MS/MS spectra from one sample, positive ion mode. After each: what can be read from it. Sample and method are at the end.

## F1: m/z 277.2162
- 79.0549 | 54 <C6H7+>
- 81.0705 | 38 <C6H9+>
- 91.0548 | 20 <C7H7+>
- 93.0704 | 92 <C7H9+>
- 95.0860 | 39 <C7H11+>
- 105.0702 | 15 <C8H9+>
- 107.0859 | 66 <C8H11+>
- 109.1015 | 19 <C8H13+>
- 119.0858 | 18 <C9H11+>
- 121.1014 | 72 <C9H13+>
- 133.1013 | 17 <C10H13+>
- 135.1169 | 84 <C10H15+>
- 147.1169 | 16 <C11H15+>
- 149.1326 | 40 <C11H17+>
- 163.1479 | 9 <C12H19+>
- 187.1483 | 10 <C14H19+ (loss of C4H10O2)>
- 259.2052 | 9
- 277.2161 | 100 <precursor>
Which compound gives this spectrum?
Composition C18H29O2+; not identified further. Elutes at 287 s.

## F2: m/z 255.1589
- 95.0866 | 7 <C7H11+>
- 109.1015 | 19 <C8H13+>
- 111.0808 | 6 <C7H11O+>
- 125.0963 | 4 <C8H13O+>
- 135.0810 | 6 <C9H11O+>
- 137.0965 | 6 <C9H13O+>
- 139.0753 | 16 <C8H11O2+>
- 149.1327 | 13 <C11H17+>
- 151.1483 | 9 <C11H19+>
- 167.1431 | 9 <C11H19O+ (loss of C3H4O3)>
- 191.1433 | 5 <C13H19O+ (loss of CH2O2 + H2O)>
- 193.1592 | 4
- 195.1381 | 100 <C12H19O2+ (loss of C2H4O2)>
- 255.1581 | 9 <precursor>
Best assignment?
Composition C14H23O4+; not identified further. Elutes at 290 s.

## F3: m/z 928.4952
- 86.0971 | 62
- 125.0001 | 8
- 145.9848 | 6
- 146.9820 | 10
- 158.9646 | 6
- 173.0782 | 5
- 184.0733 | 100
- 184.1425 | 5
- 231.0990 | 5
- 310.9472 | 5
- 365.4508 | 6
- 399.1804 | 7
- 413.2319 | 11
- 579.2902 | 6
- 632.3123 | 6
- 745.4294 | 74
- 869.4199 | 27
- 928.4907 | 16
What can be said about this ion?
Not annotated. Elutes at 297 s.

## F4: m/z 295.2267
- 79.0548 | 12 <C6H7+>
- 81.0705 | 27 <C6H9+>
- 85.0654 | 48 <C5H9O+>
- 90.9773 | 15
- 91.0549 | 10 <C7H7+>
- 93.0704 | 20 <C7H9+>
- 95.0860 | 26 <C7H11+>
- 107.0858 | 17 <C8H11+>
- 121.1015 | 14 <C9H13+>
- 133.1011 | 11 <C10H13+>
- 135.1170 | 14 <C10H15+>
- 137.0962 | 100 <C9H13O+>
- 149.1324 | 12 <C11H17+>
- 159.1167 | 21 <C12H15+>
- 175.1481 | 14 <C13H19+>
- 177.1274 | 42 <C12H17O+>
- 259.2050 | 13
- 277.2160 | 38
Annotation?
Composition C18H31O3+; not identified further. Elutes at 304 s.

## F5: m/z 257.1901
- 93.0704 | 25 <C7H9+>
- 105.0703 | 14 <C8H9+>
- 107.0859 | 22 <C8H11+>
- 109.1016 | 14 <C8H13+>
- 119.0858 | 20 <C9H11+>
- 121.1014 | 100 <C9H13+>
- 133.1013 | 13 <C10H13+>
- 135.0806 | 41 <C9H11O+>
- 137.0962 | 12 <C9H13O+>
- 143.0856 | 15 <C11H11+>
- 145.1013 | 14 <C11H13+>
- 157.1013 | 22 <C12H13+>
- 159.1169 | 12 <C12H15+ (loss of C6H10O)>
- 173.1326 | 23 <C13H17+ (loss of C5H8O)>
- 199.1482 | 42 <C15H19+ (loss of C3H6O)>
- 213.1639 | 14 <C16H21+ (loss of C2H4O)>
- 239.1794 | 13 <C18H23+ (loss of H2O)>
- 257.1899 | 75 <precursor>
Identity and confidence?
Composition C18H25O+; not identified further. Class: Prenol lipids. Elutes at 305 s.

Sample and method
Organism: Stachytarpheta cayennensis
Acquired on: Q Exactive
Sample: latitude and longitude as deposited: 21.64 N, 158.07 W; material: plant; extract: methanol-water (4:1); method: C18 reverse phase, positive mode, Q Exactive
Project: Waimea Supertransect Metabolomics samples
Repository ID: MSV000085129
